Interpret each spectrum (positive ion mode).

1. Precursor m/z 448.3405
* 448.342/199 [precursor]
* 446.325/192
* 446.246/29
* 446.170/24
* 436.216/21
* 432.351/24
* 431.336/185
* 430.331/999 [C27H44NO3+ (H2O lost)]
* 429.323/94
* 429.120/28
* 428.316/922
* 414.306/24
* 411.287/28
* 403.106/22
* 399.295/22
* 273.223/105
* 271.205/84 [C19H27O+ (C8H19NO3 lost)]
* 255.212/85
* 253.176/21
* 237.077/45
* 193.049/59 [C10H9O4+]
* 185.130/25
* 175.152/49
* 173.134/25
* 161.132/292 [C12H17+]
* 156.103/35
* 149.024/94 [C8H5O3+]
* 138.091/25
* 133.089/35
* 128.069/201 [C6H10NO2+]
* 100.075/41 [C5H10NO+]
-> Composition C27H46NO4+; not identified further. Class: Steroids and steroid derivatives. Confidence 1.00. It comes off at 3.0 min.

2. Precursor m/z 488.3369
* 488.337/999 [precursor]
* 471.329/18
* 470.326/112 [C29H44NO4+ (H2O lost)]
* 430.328/28
* 429.318/182
* 428.315/595 [C27H42NO3+ (C2H4O2 lost)]
* 413.274/25
* 411.307/38
* 410.303/180 [C27H40NO2+ (C2H6O3 lost)]
* 382.281/28
* 381.279/76 [C26H37O2+ (C3H9NO3 lost)]
* 272.209/90
* 271.205/286 [C19H27O+]
* 253.198/28
* 213.163/21
* 179.131/20
* 178.123/50 [C11H16NO+]
* 175.111/20
* 165.092/21
* 163.113/24
* 162.135/27
* 161.133/259 [C12H17+]
* 161.096/47 [C11H13O+]
* 159.118/30
* 156.101/42 [C8H14NO2+]
* 149.131/19
* 147.117/19
* 147.079/26
* 145.101/23
* 135.116/18
* 135.079/43 [C9H11O+]
* 133.101/28 [C10H13+]
* 121.065/83 [C8H9O+]
* 120.081/28 [C8H10N+]
* 119.085/52 [C9H11+]
* 100.074/26 [C5H10NO+]
-> Ion C29H46NO5+, likely [M+H]+ of C29H45NO5; structure open. Class: Steroids and steroid derivatives. Confidence 0.95. It comes off at 3.3 min.

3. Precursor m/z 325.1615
* 325.162/999 [precursor]
* 323.184/170
* 266.145/30
* 265.140/213 [C13H22NaO4+ (C2H4O2 lost)]
* 264.164/10
* 263.160/42 [C14H24NaO3+ (CH2O3 lost)]
* 243.158/31 [C13H23O4+ (C2H3NaO2 lost)]
* 205.120/12 [C11H18NaO2+ (C4H8O4 lost)]
* 203.139/10
* 183.136/36
* 163.147/9
* 141.126/7
* 124.119/16
* 123.116/215 [C9H15+]
* 83.011/18 [C2H4NaO2+]
* 81.070/74 [C6H9+]
-> Ion C15H26NaO6+, likely [M+Na]+ of C15H26O6; structure open. Confidence 0.99. It comes off at 3.4 min.
Possible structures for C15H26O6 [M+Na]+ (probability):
- 2,2-bis(acetyloxymethyl)heptyl acetate, CCCCCC(COC(C)=O)(COC(C)=O)COC(C)=O: 0.08
- (3,6-diacetyloxy-2,4-dimethylheptyl) acetate, CC(=O)OCC(C)C(OC(C)=O)C(C)CC(C)OC(C)=O: 0.08
- other: 0.84

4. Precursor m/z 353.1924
* 353.192/999 [precursor]
* 351.213/114
* 351.168/14
* 349.936/9
* 333.250/7
* 326.749/8
* 294.178/31
* 294.144/7
* 293.171/247 [C15H26NaO4+ (C2H4O2 lost)]
* 291.195/24
* 271.184/6
* 234.158/18
* 233.151/34 [C13H22NaO2+ (C4H8O4 lost)]
* 233.006/6
* 218.186/7
* 217.193/7
* 212.170/6
* 211.173/8
* 208.056/7
* 193.116/8
* 163.113/9
* 151.148/62 [C11H19+]
* 144.090/8
* 135.116/14 [C10H15+]
* 124.115/8
* 113.094/11
* 109.103/21
* 105.070/6
* 95.085/89 [C7H11+]
* 93.067/7
* 91.055/10 [C7H7+]
* 83.083/8
* 83.012/6
* 82.074/7
* 81.071/30
* 79.052/13
-> Ion C17H30NaO6+, likely [M+Na]+ of C17H30O6; structure open. Confidence 0.97. It comes off at 3.9 min.
Possible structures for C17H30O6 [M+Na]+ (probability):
- (3,7-diacetyloxy-2,8-dimethylnonan-5-yl) acetate, CC(=O)OC(CC(OC(C)=O)C(C)C)CC(OC(C)=O)C(C)C: 0.11
- 2,2-bis(acetyloxymethyl)nonyl acetate, CCCCCCCC(COC(C)=O)(COC(C)=O)COC(C)=O: 0.11
- other: 0.78

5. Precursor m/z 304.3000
* 304.299/999 [precursor]
* 257.225/9
* 244.888/5
* 197.810/9
* 97.101/11 [C7H13+]
* 85.101/18 [C6H13+]
* 80.050/104 [C5H6N+]
-> Composition C21H38N+; not identified further. Class: Pyridines and derivatives. Confidence 0.99. It comes off at 6.1 min.

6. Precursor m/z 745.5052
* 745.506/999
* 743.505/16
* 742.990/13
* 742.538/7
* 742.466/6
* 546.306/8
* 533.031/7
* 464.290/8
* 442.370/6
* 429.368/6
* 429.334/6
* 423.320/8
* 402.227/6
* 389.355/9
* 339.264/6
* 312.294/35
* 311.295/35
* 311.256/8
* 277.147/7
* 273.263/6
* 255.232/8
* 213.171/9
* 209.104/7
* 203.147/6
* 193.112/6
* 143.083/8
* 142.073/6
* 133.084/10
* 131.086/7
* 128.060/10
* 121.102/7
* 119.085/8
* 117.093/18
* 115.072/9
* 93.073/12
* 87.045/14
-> Not annotated. It comes off at 6.7 min.

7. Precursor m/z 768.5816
* 768.583/669 [precursor]
* 629.426/21
* 545.328/44
* 340.325/35
* 339.325/198 [C22H43O2+]
* 303.212/25
* 256.235/169
* 255.231/999 [C16H31O2+]
* 227.202/62
* 199.168/30
* 172.140/79
* 171.138/988 [C10H19O2+]
-> Ion C40H82NO12+, likely [M+NH4]+ of C40H78O12; structure open. Confidence 0.95. It comes off at 6.8 min.
Possible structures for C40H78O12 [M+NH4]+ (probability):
- CCCCCCCCCCCCCC(=O)OCCOCCOCCOCCOCCOCCOCCOCCOCCOC(=O)CCCCCCC (in silico): 0.22
- other: 0.78

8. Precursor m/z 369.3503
* 369.350/999 [precursor]
* 273.251/40
* 261.254/48
* 259.242/51 [C19H31+ (C8H14 lost)]
* 257.226/26 [C19H29+ (C8H16 lost)]
* 247.239/57
* 243.209/57
* 229.190/25
* 217.198/39
* 215.179/66 [C16H23+ (C11H22 lost)]
* 203.178/43 [C15H23+ (C12H22 lost)]
* 201.164/32 [C15H21+ (C12H24 lost)]
* 189.161/35
* 175.147/122 [C13H19+ (C14H26 lost)]
* 161.132/307 [C12H17+]
* 159.117/54 [C12H15+]
* 151.146/29
* 149.132/47 [C11H17+]
* 148.120/26
* 147.116/271 [C11H15+]
* 137.132/26 [C10H17+]
* 135.116/131 [C10H15+]
* 133.101/52 [C10H13+]
* 123.116/55 [C9H15+]
* 121.101/43 [C9H13+]
* 119.086/71 [C9H11+]
* 111.115/36
* 109.100/103 [C8H13+]
* 107.085/49 [C8H11+]
* 105.068/34
* 97.103/84
* 95.086/89 [C7H11+]
* 93.070/52 [C7H9+]
* 83.086/66 [C6H11+]
* 81.070/48 [C6H9+]
* 79.055/28
-> Composition C27H45+; not identified further. Class: Steroids and steroid derivatives. Confidence 1.00. It comes off at 9.1 min.

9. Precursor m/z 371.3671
* 371.366/433 [precursor]
* 369.351/71
* 315.297/139
* 275.743/46
* 261.268/114
* 259.240/170 [C19H31+ (C8H16 lost)]
* 247.242/139 [C18H31+ (C9H16 lost)]
* 233.226/71 [C17H29+ (C10H18 lost)]
* 221.229/68
* 219.212/99
* 217.201/99
* 205.195/152 [C15H25+ (C12H22 lost)]
* 203.174/87
* 193.198/161
* 191.173/108
* 179.173/77
* 177.160/133
* 165.160/74
* 163.149/142
* 161.126/102
* 149.131/362
* 147.117/121 [C11H15+]
* 137.132/476 [C10H17+]
* 125.128/87
* 123.117/328 [C9H15+]
* 121.100/155 [C9H13+]
* 111.116/216 [C8H15+]
* 109.103/136
* 97.100/148 [C7H13+]
* 95.085/999 [C7H11+]
* 93.072/99
* 83.085/111 [C6H11+]
* 81.064/108
-> Composition C27H47+; not identified further. Class: Steroids and steroid derivatives. Confidence 1.00. It comes off at 9.4 min.

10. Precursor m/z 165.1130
* 165.113/999 [precursor]
* 149.088/77
* 148.087/356 [C8H10N3+ (NH3 lost)]
* 132.066/103
* 124.087/873 [C6H10N3+ (C2H3N lost)]
* 123.083/117
* 107.061/396 [C6H7N2+ (C2H6N2 lost)]
* 102.970/110
* 84.961/220
* 82.061/113
-> Composition C8H13N4+; not identified further. Confidence 1.00. It comes off at 10.1 min.

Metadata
Sample origin: Homo sapiens
Instrument: maXis
Run details: extract: 90% ethanol-water; material: feces (swab extract)
Dataset: AMG Veg 500 09222016
MassIVE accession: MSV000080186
